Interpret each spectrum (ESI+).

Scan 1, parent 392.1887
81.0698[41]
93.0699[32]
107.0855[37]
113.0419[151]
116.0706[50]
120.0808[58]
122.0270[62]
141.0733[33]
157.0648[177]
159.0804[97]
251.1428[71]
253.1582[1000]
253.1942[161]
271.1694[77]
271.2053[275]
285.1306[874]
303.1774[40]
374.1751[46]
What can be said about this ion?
The ion is C21H30NO4S+. Class: Steroids and steroid derivatives. Eluted at 10.0 min.

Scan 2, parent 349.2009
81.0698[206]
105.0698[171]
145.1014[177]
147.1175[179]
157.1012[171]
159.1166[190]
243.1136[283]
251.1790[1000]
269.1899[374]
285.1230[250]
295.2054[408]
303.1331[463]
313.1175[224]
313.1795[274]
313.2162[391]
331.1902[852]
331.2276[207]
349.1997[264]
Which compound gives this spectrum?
The ion is C20H29O5+. Eluted at 10.0 min.

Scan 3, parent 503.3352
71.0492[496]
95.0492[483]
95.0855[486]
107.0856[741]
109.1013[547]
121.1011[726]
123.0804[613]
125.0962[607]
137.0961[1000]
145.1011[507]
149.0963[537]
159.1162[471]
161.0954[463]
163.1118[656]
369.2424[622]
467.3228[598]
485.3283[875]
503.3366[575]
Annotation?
The ion is C30H47O6+. Eluted at 10.0 min.

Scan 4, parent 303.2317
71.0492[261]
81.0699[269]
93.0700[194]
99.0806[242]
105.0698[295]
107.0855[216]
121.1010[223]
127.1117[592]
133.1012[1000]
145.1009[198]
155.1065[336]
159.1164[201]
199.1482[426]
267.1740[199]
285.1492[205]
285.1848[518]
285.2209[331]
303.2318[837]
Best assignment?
The ion is C20H31O2+. Eluted at 10.0 min.

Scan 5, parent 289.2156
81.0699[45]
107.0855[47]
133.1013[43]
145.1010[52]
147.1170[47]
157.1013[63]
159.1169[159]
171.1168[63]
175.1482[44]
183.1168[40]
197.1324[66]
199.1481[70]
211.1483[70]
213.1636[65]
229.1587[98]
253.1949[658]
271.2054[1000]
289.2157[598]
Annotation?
The ion is C19H29O2+. Eluted at 10.0 min.

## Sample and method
Source: Homo sapiens
Method: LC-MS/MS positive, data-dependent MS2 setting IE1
Material: meconium
Data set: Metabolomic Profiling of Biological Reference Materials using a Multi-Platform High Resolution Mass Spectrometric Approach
